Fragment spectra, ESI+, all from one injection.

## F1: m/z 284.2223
[284.2222, 100] <C16H30NO3+ (precursor)>; [72.0816, 40] <C4H10N+>; [81.0707, 34] <C6H9+>; [248.2012, 34] <C16H26NO+>; [67.0551, 33] <C5H7+>
[93.0705, 32] <C7H9+>; [266.2118, 32] <C16H28NO2+>; [95.0862, 24] <C7H11+>; [149.1328, 24] <C11H17+>; [107.0861, 22] <C8H11+>
[79.0550, 21] <C6H7+>; [109.1016, 14] <C8H13+>; [55.0552, 13] <C4H7+>; [69.0708, 9] <C5H9+>
ID: Ion C16H30NO3+, likely [M+H]+ of C16H29NO3; structure open. CE 27.5.

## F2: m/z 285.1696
[81.0343, 100] <C5H5O+>; [193.1225, 55] <C12H17O2+>; [95.0498, 25] <C6H7O+>; [83.0863, 19] <C6H11+>; [267.1594, 17] <C15H23O4+>
[175.1119, 12] <C12H15O+>; [91.0549, 12] <C7H7+>; [111.0809, 12] <C7H11O+>; [67.0552, 12] <C5H7+>; [79.0550, 12] <C6H7+>
[105.0704, 11] <C8H9+>; [81.0707, 10] <C6H9+>; [157.1014, 10] <C12H13+>; [119.0859, 9] <C9H11+>
ID: Ion C15H25O5+, likely [M+H]+ of C15H24O5; structure open. CE 27.5.
Chance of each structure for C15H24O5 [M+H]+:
- 0.11 O=C(CCCCCCCc1ccco1)OCC(O)CO (in silico)
- 0.10 CCC=CCC1C(=O)CCC1CC(=O)OCC(O)CO
- 0.79 not listed

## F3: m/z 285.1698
[81.0342, 100] <C5H5O+>; [193.1226, 56] <C12H17O2+>; [95.0498, 24] <C6H7O+>; [83.0863, 20] <C6H11+>; [267.1598, 17] <C15H23O4+>
[91.0549, 15] <C7H7+>; [175.1122, 13] <C12H15O+>; [67.0551, 13] <C5H7+>; [105.0704, 12] <C8H9+>; [157.1013, 11] <C12H13+>
[81.0707, 11] <C6H9+>; [79.0549, 10] <C6H7+>; [111.0809, 10] <C7H11O+>; [119.0859, 9] <C9H11+>
ID: Ion C15H25O5+, likely [M+H]+ of C15H24O5; structure open. Class: Fatty Acyls. CE 27.5.
Chance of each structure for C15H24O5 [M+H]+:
- 0.11 O=C(CCCCCCCc1ccco1)OCC(O)CO (in silico)
- 0.10 CCC=CCC1C(=O)CCC1CC(=O)OCC(O)CO
- 0.79 not listed

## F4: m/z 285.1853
[145.0650, 100] <C10H9O+>; [93.0706, 27] <C7H9+>; [107.0861, 23] <C8H11+>; [117.0703, 19] <C9H9+>; [91.0548, 16] <C7H7+>
[185.0963, 16] <C13H13O+>; [147.0806, 16] <C10H11O+>; [81.0707, 14] <C6H9+>; [135.1171, 13] <C10H15+>; [109.1017, 10] <C8H13+>
[79.0551, 9] <C6H7+>; [97.0653, 8] <C6H9O+>; [211.1119, 8] <C15H15O+>; [67.0551, 8] <C5H7+>
ID: The ion is C19H25O2+. CE 27.5.

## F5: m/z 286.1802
[93.0705, 100] <C7H9+>; [135.1169, 90] <C10H15+>; [107.0859, 68] <C8H11+>; [69.0707, 39] <C5H9+>; [91.0548, 28] <C7H7+>
[253.1590, 26]; [286.1801, 23] <C18H24NO2+ (precursor)>; [202.0862, 20] <C12H12NO2+>; [188.0709, 17] <C11H10NO2+>; [185.0961, 17] <C13H13O+>
[164.0711, 16] <C9H10NO2+>; [241.1586, 14] <C17H21O+>; [79.0550, 12] <C6H7+>; [55.0551, 11] <C4H7+>
ID: The ion is C18H24NO2+. CE 27.5.

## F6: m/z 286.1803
[69.0707, 100] <C5H9+>; [93.0705, 89] <C7H9+>; [185.0964, 78] <C13H13O+>; [176.0708, 73] <C10H10NO2+>; [107.0860, 67] <C8H11+>
[131.0493, 55] <C9H7O+>; [135.1171, 40] <C10H15+>; [55.0551, 38] <C4H7+>; [286.1800, 37] <C18H24NO2+ (precursor)>; [159.0679, 36] <C10H9NO+•>
[230.1179, 34] <C14H16NO2+>; [91.0548, 34] <C7H7+>; [202.0865, 32] <C12H12NO2+>; [197.0963, 32] <C14H13O+>
ID: The ion is C18H24NO2+. CE 27.5.

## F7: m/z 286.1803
[241.1588, 100] <C17H21O+>; [93.0705, 84] <C7H9+>; [185.0964, 83] <C13H13O+>; [69.0707, 75] <C5H9+>; [107.0860, 72] <C8H11+>
[135.1169, 60] <C10H15+>; [176.0709, 35] <C10H10NO2+>; [131.0494, 33] <C9H7O+>; [91.0548, 33] <C7H7+>; [159.0806, 32] <C11H11O+>
[218.1176, 28] <C13H16NO2+>; [133.0651, 24] <C9H9O+>; [173.0965, 21] <C12H13O+>; [55.0552, 20] <C4H7+>
ID: The ion is C18H24NO2+. CE 27.5.

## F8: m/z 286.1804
[107.0860, 100] <C8H11+>; [93.0705, 96] <C7H9+>; [135.1170, 89] <C10H15+>; [286.1803, 67] <C18H24NO2+ (precursor)>; [164.0708, 39] <C9H10NO2+>
[121.0651, 34] <C8H9O+>; [91.0548, 31] <C7H7+>; [178.0866, 29] <C10H12NO2+>; [109.1016, 29] <C8H13+>; [69.0708, 28] <C5H9+>
[79.0550, 27] <C6H7+>; [202.0864, 27] <C12H12NO2+>; [95.0861, 26] <C7H11+>; [188.0708, 23] <C11H10NO2+>
ID: The ion is C18H24NO2+. CE 27.5.

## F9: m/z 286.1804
[69.0707, 100] <C5H9+>; [111.1173, 26] <C8H15+>; [93.0706, 24] <C7H9+>; [176.0708, 18] <C10H10NO2+>; [55.0551, 17] <C4H7+>
[107.0860, 16] <C8H11+>; [185.0963, 16] <C13H13O+>; [286.1798, 16] <C18H24NO2+ (precursor)>; [135.1169, 13] <C10H15+>; [171.0808, 10] <C12H11O+>
[91.0550, 10] <C7H7+>; [241.1591, 9] <C17H21O+>; [202.0864, 8] <C12H12NO2+>; [164.0704, 8] <C9H10NO2+>
ID: The ion is C18H24NO2+. CE 27.5.

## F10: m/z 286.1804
[135.1170, 100] <C10H15+>; [93.0705, 87] <C7H9+>; [107.0860, 68] <C8H11+>; [202.0863, 33] <C12H12NO2+>; [286.1808, 31] <C18H24NO2+ (precursor)>
[188.0709, 26] <C11H10NO2+>; [91.0549, 24] <C7H7+>; [253.1589, 21]; [69.0707, 19] <C5H9+>; [164.0707, 16] <C9H10NO2+>
[230.1182, 13] <C14H16NO2+>; [79.0549, 12] <C6H7+>; [185.0963, 11] <C13H13O+>; [121.0650, 10] <C8H9O+>
ID: The ion is C18H24NO2+. CE 27.5.

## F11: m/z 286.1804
[164.0709, 100] <C9H10NO2+>; [121.0652, 67] <C8H9O+>; [81.0707, 39] <C6H9+>; [123.1173, 23] <C9H15+>; [91.0549, 22] <C7H7+>
[286.1805, 21] <C18H24NO2+ (precursor)>; [93.0706, 19] <C7H9+>; [137.0600, 18] <C8H9O2+>; [109.1017, 17] <C8H13+>; [107.0861, 14] <C8H11+>
[69.0707, 14] <C5H9+>; [135.1169, 13] <C10H15+>; [230.1183, 13] <C14H16NO2+>; [72.0816, 13] <C4H10N+>
ID: The ion is C18H24NO2+. CE 27.5.

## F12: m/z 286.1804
[185.0963, 100] <C13H13O+>; [69.0707, 65] <C5H9+>; [176.0709, 59] <C10H10NO2+>; [131.0494, 40] <C9H7O+>; [93.0705, 37] <C7H9+>
[286.1805, 30] <C18H24NO2+ (precursor)>; [241.1592, 26] <C17H21O+>; [111.1173, 26] <C8H15+>; [55.0552, 23] <C4H7+>; [107.0861, 23] <C8H11+>
[202.0867, 20] <C12H12NO2+>; [230.1180, 20] <C14H16NO2+>; [135.1171, 18] <C10H15+>; [159.0680, 16] <C10H9NO+•>
ID: The ion is C18H24NO2+. CE 27.5.

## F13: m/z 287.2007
[145.0650, 100] <C10H9O+>; [147.0805, 14] <C10H11O+>; [117.0703, 13] <C9H9+>; [81.0706, 12] <C6H9+>; [287.2017, 11] <C19H27O2+ (precursor)>
[95.0862, 7] <C7H11+>; [115.0547, 5] <C9H7+>; [185.0957, 3]; [133.0651, 3]; [91.0549, 3]
[173.0963, 3]; [69.0708, 3]; [153.0186, 3]; [67.0551, 3]
ID: The ion is C19H27O2+. CE 27.5.

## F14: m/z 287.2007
[145.0649, 100] <C10H9O+>; [117.0703, 14] <C9H9+>; [287.2005, 14] <C19H27O2+ (precursor)>; [147.0806, 13] <C10H11O+>; [81.0706, 11] <C6H9+>
[95.0861, 7] <C7H11+>; [115.0546, 4] <C9H7+>; [185.0960, 3]; [69.0707, 2]; [67.0551, 2]
[121.1015, 2]; [55.0551, 2]; [79.0550, 2]; [91.0548, 2]
ID: The ion is C19H27O2+. CE 27.5.

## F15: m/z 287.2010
[145.0650, 100] <C10H9O+>; [117.0703, 15] <C9H9+>; [81.0706, 15] <C6H9+>; [147.0806, 14] <C10H11O+>; [287.2012, 12] <C19H27O2+ (precursor)>
[95.0862, 7] <C7H11+>; [115.0548, 5] <C9H7+>; [153.0185, 5]; [121.0287, 4]; [185.0967, 4]
[79.0550, 3]; [91.0549, 3]; [67.0552, 3]; [69.0709, 3]
ID: The ion is C19H27O2+. CE 27.5.

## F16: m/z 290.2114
[79.0550, 100] <C6H7+>; [107.0861, 83] <C8H11+>; [165.1151, 81] <C10H15NO+•>; [272.2010, 58] <C18H26NO+>; [72.0816, 37] <C4H10N+>
[71.0738, 26]; [66.0473, 26]; [94.0419, 21] <C6H6O+•>; [91.0549, 19] <C7H7+>; [95.0499, 14] <C6H7O+>
[290.2096, 14] <C18H28NO2+ (precursor)>; [67.0551, 12] <C5H7+>; [105.0703, 12] <C8H9+>; [131.0858, 8] <C10H11+>
ID: Ion C18H28NO2+, likely [M+H]+ of C18H27NO2; structure open. CE 27.5.
Chance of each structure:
- 0.48 Hydroxy-gamma-sanshool, CC=CC=CC=CCCC=CC=CC(=O)NCC(C)(C)O as [M+H]+
- 0.06 CCC(O)C=CC=CCCC=CC=CC(=O)NCC(C)(C)O as [M+H-H2O]+
- 0.46 not listed

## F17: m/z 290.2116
[79.0550, 100] <C6H7+>; [272.2012, 92] <C18H26NO+>; [165.1152, 84] <C10H15NO+•>; [72.0816, 74] <C4H10N+>; [107.0860, 62] <C8H11+>
[131.0858, 43] <C10H11+>; [91.0549, 36] <C7H7+>; [117.0703, 34] <C9H9+>; [66.0473, 31]; [71.0738, 28]
[173.1329, 28] <C13H17+>; [94.0420, 25] <C6H6O+•>; [145.1013, 25] <C11H13+>; [105.0704, 23] <C8H9+>
ID: Ion C18H28NO2+, likely [M+H]+ of C18H27NO2; structure open. CE 27.5.
Chance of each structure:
- 0.48 Hydroxy-gamma-sanshool, CC=CC=CC=CCCC=CC=CC(=O)NCC(C)(C)O as [M+H]+
- 0.06 CCC(O)C=CC=CCCC=CC=CC(=O)NCC(C)(C)O as [M+H-H2O]+
- 0.46 not listed

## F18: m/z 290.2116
[272.2012, 100] <C18H26NO+>; [117.0703, 45] <C9H9+>; [131.0859, 34] <C10H11+>; [91.0549, 31] <C7H7+>; [173.1328, 25] <C13H17+>
[72.0816, 25] <C4H10N+>; [119.0860, 16] <C9H11+>; [290.2118, 14] <C18H28NO2+ (precursor)>; [93.0706, 12] <C7H9+>; [105.0704, 12] <C8H9+>
[79.0550, 11] <C6H7+>; [145.1015, 11] <C11H13+>; [81.0707, 10] <C6H9+>; [143.0857, 9] <C11H11+>
ID: Ion C18H28NO2+, likely [M+H]+ of C18H27NO2; structure open. CE 27.5.
Chance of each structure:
- 0.30 Hydroxy-gamma-sanshool, CC=CC=CC=CCCC=CC=CC(=O)NCC(C)(C)O as [M+H]+
- 0.04 CCC(O)C=CC=CCCC=CC=CC(=O)NCC(C)(C)O as [M+H-H2O]+
- 0.66 not listed

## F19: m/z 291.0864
[139.0391, 100] <C7H7O3+>; [123.0444, 60] <C7H7O2+>; [147.0442, 25] <C9H7O2+>; [165.0549, 14] <C9H9O3+>; [291.0861, 8] <C15H15O6+ (precursor)>
[161.0600, 8] <C10H9O2+>; [207.0654, 7] <C11H11O4+>; [119.0496, 5] <C8H7O+>; [143.0492, 4] <C10H7O+>; [179.0703, 3] <C10H11O3+>
[95.0498, 3] <C6H7O+>; [111.0444, 3] <C6H7O2+>; [163.0395, 3] <C9H7O3+>; [151.0393, 2] <C8H7O3+>
ID: C15H14O6, seen as [M+H]+. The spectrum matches epicatechin, Oc1cc(O)c2c(c1)OC(c1ccc(O)c(O)c1)C(O)C2 (MSI level 2). The spectrum does not separate it from 3`,4,4`,5,7-Pentahydroxyflavan (Oc1cc(O)c2c(c1)OC(c1ccc(O)c(O)c1)CC2O). CE 27.5.

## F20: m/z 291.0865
[139.0391, 100] <C7H7O3+>; [123.0444, 62] <C7H7O2+>; [147.0442, 21] <C9H7O2+>; [165.0549, 14] <C9H9O3+>; [161.0601, 8] <C10H9O2+>
[207.0655, 8] <C11H11O4+>; [291.0865, 7] <C15H15O6+ (precursor)>; [119.0495, 5] <C8H7O+>; [111.0446, 3] <C6H7O2+>; [95.0497, 3] <C6H7O+>
[179.0708, 3] <C10H11O3+>; [143.0496, 3] <C10H7O+>; [151.0393, 3] <C8H7O3+>; [163.0394, 2] <C9H7O3+>
ID: [M+H]+, C15H14O6, Oc1cc(O)c2c(c1)OC(c1ccc(O)c(O)c1)C(O)C2, epicatechin [level 2] The spectrum does not separate it from 3`,4,4`,5,7-Pentahydroxyflavan (Oc1cc(O)c2c(c1)OC(c1ccc(O)c(O)c1)CC2O). CE 27.5.

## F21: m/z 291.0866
[139.0392, 100] <C7H7O3+>; [123.0444, 65] <C7H7O2+>; [147.0443, 21] <C9H7O2+>; [165.0549, 16] <C9H9O3+>; [161.0600, 8] <C10H9O2+>
[291.0866, 7] <C15H15O6+ (precursor)>; [207.0656, 7] <C11H11O4+>; [119.0496, 6] <C8H7O+>; [143.0492, 3] <C10H7O+>; [179.0703, 3] <C10H11O3+>
[95.0498, 3] <C6H7O+>; [151.0389, 3] <C8H7O3+>; [111.0448, 2] <C6H7O2+>
ID: [M+H]+, C15H14O6, C1(c2ccc(O)c(O)c2)Oc2cc(O)cc(O)c2CC1O, epicatechin [level 2] Ambiguous: 3`,4,4`,5,7-Pentahydroxyflavan (Oc1cc(O)c2c(c1)OC(c1ccc(O)c(O)c1)CC2O) fits too. CE 27.5.

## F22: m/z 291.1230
[215.0705, 100] <C13H11O3+>; [97.0654, 82] <C6H9O+>; [173.0237, 63]; [163.0392, 52] <C9H7O3+>; [69.0708, 38] <C5H9+>
[161.0236, 30] <C9H5O3+>; [191.0342, 23] <C10H7O4+>; [259.0960, 22]; [233.0810, 20] <C13H13O4+>; [95.0862, 20] <C7H11+>
[79.0550, 20] <C6H7+>; [139.0392, 19] <C7H7O3+>; [81.0706, 18] <C6H9+>; [123.0445, 14] <C7H7O2+>
ID: The ion is C16H19O5+. CE 27.5.

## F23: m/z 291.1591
[291.1593, 100] <C17H23O4+ (precursor)>; [273.1486, 88] <C17H21O3+>; [241.1225, 51] <C16H17O2+>; [167.0706, 36] <C9H11O3+>; [213.1275, 25] <C15H17O+>
[157.0650, 22] <C11H9O+>; [171.0806, 22] <C12H11O+>; [181.1014, 21] <C14H13+>; [107.0496, 18] <C7H7O+>; [81.0706, 16] <C6H9+>
[209.0960, 15] <C15H13O+>; [217.0859, 13] <C13H13O3+>; [205.0861, 11] <C12H13O3+>; [198.1041, 11] <C14H14O+•>
ID: The ion is C17H23O4+. CE 27.5.

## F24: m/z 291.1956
[151.0755, 100] <C9H11O2+>; [291.1956, 64] <C18H27O3+ (precursor)>; [207.1381, 63] <C13H19O2+>; [233.1537, 46] <C15H21O2+>; [111.0809, 38] <C7H11O+>
[123.0807, 32] <C8H11O+>; [189.1275, 25] <C13H17O+>; [95.0861, 17] <C7H11+>; [197.1173, 15] <C11H17O3+>; [191.1432, 15] <C13H19O+>
[107.0496, 15] <C7H7O+>; [93.0705, 11] <C7H9+>; [79.0550, 9] <C6H7+>; [107.0859, 9] <C8H11+>
ID: The ion is C18H27O3+. CE 27.5.

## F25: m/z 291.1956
[151.0755, 100] <C9H11O2+>; [291.1955, 64] <C18H27O3+ (precursor)>; [207.1382, 51] <C13H19O2+>; [123.0807, 32] <C8H11O+>; [111.0809, 22] <C7H11O+>
[189.1276, 22] <C13H17O+>; [233.1539, 21] <C15H21O2+>; [197.1174, 16] <C11H17O3+>; [139.0390, 16] <C7H7O3+>; [105.0703, 16] <C8H9+>
[95.0861, 15] <C7H11+>; [145.1012, 14] <C11H13+>; [273.1852, 14] <C18H25O2+>; [109.0654, 11] <C7H9O+>
ID: The ion is C18H27O3+. CE 27.5.

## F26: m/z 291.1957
[167.1069, 100] <C10H15O2+>; [121.1016, 34] <C9H13+>; [93.0705, 24] <C7H9+>; [109.0653, 18] <C7H9O+>; [291.1957, 17] <C18H27O3+ (precursor)>
[149.0964, 12] <C10H13O+>; [107.0860, 12] <C8H11+>; [139.0393, 12] <C7H7O3+>; [105.0704, 11] <C8H9+>; [69.0708, 10] <C5H9+>
[79.0550, 10] <C6H7+>; [273.1854, 10] <C18H25O2+>; [233.1539, 10] <C15H21O2+>; [81.0707, 9] <C6H9+>
ID: The ion is C18H27O3+. CE 27.5.

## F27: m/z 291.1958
[151.0755, 100] <C9H11O2+>; [291.1956, 83] <C18H27O3+ (precursor)>; [207.1382, 66] <C13H19O2+>; [233.1539, 41] <C15H21O2+>; [111.0809, 40] <C7H11O+>
[123.0808, 35] <C8H11O+>; [189.1276, 25] <C13H17O+>; [139.0391, 24] <C7H7O3+>; [109.0653, 24] <C7H9O+>; [95.0862, 19] <C7H11+>
[123.0444, 16] <C7H7O2+>; [197.1174, 15] <C11H17O3+>; [79.0550, 14] <C6H7+>; [93.0706, 14] <C7H9+>
ID: The ion is C18H27O3+. CE 27.5.

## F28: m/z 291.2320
[81.0706, 100] <C6H9+>; [93.0705, 93] <C7H9+>; [147.1171, 83] <C11H15+>; [109.1017, 72] <C8H13+>; [107.0861, 67] <C8H11+>
[105.0706, 66] <C8H9+>; [95.0861, 55] <C7H11+>; [119.0860, 53] <C9H11+>; [121.1016, 51] <C9H13+>; [133.1016, 49] <C10H13+>
[71.0501, 44] <C4H7O+>; [135.1171, 44] <C10H15+>; [291.2303, 40] <C19H31O2+ (precursor)>; [67.0551, 37] <C5H7+>
ID: The ion is C19H31O2+. CE 27.5.

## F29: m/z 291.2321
[93.0705, 100] <C7H9+>; [79.0550, 76] <C6H7+>; [291.2318, 66] <C19H31O2+ (precursor)>; [107.0860, 53] <C8H11+>; [135.1170, 49] <C10H15+>
[121.1015, 48] <C9H13+>; [81.0707, 44] <C6H9+>; [67.0551, 38] <C5H7+>; [95.0862, 31] <C7H11+>; [149.1328, 31] <C11H17+>
[91.0549, 26] <C7H7+>; [105.0704, 18] <C8H9+>; [69.0707, 16] <C5H9+>; [55.0552, 16] <C4H7+>
ID: The ion is C19H31O2+. CE 27.5.

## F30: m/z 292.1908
[79.0550, 100] <C6H7+>; [147.1170, 61] <C11H15+>; [107.0861, 58] <C8H11+>; [105.0704, 57] <C8H9+>; [91.0549, 55] <C7H7+>
[292.1907, 31] <C17H26NO3+ (precursor)>; [81.0706, 27] <C6H9+>; [119.0858, 25] <C9H11+>; [67.0551, 23] <C5H7+>; [100.0763, 23] <C5H10NO+>
[133.1014, 19] <C10H13+>; [95.0498, 18] <C6H7O+>; [58.0661, 18] <C3H8N+>; [118.0865, 14] <C5H12NO2+>
ID: Ion C17H26NO3+, likely [M+H]+ of C17H25NO3; structure open. CE 27.5.

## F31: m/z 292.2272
[274.2168, 100] <C18H28NO+>; [67.0551, 37] <C5H7+>; [72.0816, 27] <C4H10N+>; [91.0549, 23] <C7H7+>; [131.0859, 22] <C10H11+>
[119.0859, 18] <C9H11+>; [81.0706, 16] <C6H9+>; [95.0498, 13] <C6H7O+>; [79.0550, 12] <C6H7+>; [105.0704, 12] <C8H9+>
[93.0705, 10] <C7H9+>; [69.0707, 10] <C5H9+>; [95.0861, 9] <C7H11+>; [135.0807, 9] <C9H11O+>
ID: Ion C18H30NO2+, likely [M+H]+ of C18H29NO2; structure open. CE 27.5.
Chance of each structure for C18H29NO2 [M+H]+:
- 0.50 N-(2-hydroxy-2-methylpropyl)tetradeca-2,4,8,11-tetraenamide, CCC=CCC=CCCC=CC=CC(=O)NCC(C)(C)O
- 0.50 not listed

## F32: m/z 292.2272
[72.0816, 100] <C4H10N+>; [274.2168, 69] <C18H28NO+>; [161.1327, 45] <C12H17+>; [119.0858, 43] <C9H11+>; [79.0550, 38] <C6H7+>
[91.0549, 36] <C7H7+>; [203.1434, 31] <C14H19O+>; [105.0704, 29] <C8H9+>; [107.0860, 22] <C8H11+>; [185.1325, 20]
[55.0551, 16] <C4H7+>; [93.0705, 16] <C7H9+>; [81.0707, 15] <C6H9+>; [147.1170, 14] <C11H15+>
ID: Ion C18H30NO2+, likely [M+H]+ of C18H29NO2; structure open. CE 27.5.
Chance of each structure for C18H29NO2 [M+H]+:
- 0.50 N-(2-hydroxy-2-methylpropyl)tetradeca-2,4,8,11-tetraenamide, CCC=CCC=CCCC=CC=CC(=O)NCC(C)(C)O
- 0.50 not listed

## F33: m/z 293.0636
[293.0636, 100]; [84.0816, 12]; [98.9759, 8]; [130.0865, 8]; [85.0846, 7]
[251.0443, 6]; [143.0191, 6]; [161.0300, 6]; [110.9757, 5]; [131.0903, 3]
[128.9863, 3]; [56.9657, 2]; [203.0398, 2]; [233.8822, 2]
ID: Not annotated. CE 27.5.

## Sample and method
Source given for the study: Zanthoxylum armatum
Acquired on: Q Exactive
Title: Reference metabolome of Zanthoxylum armatum, several tissues, redundant spectra removed
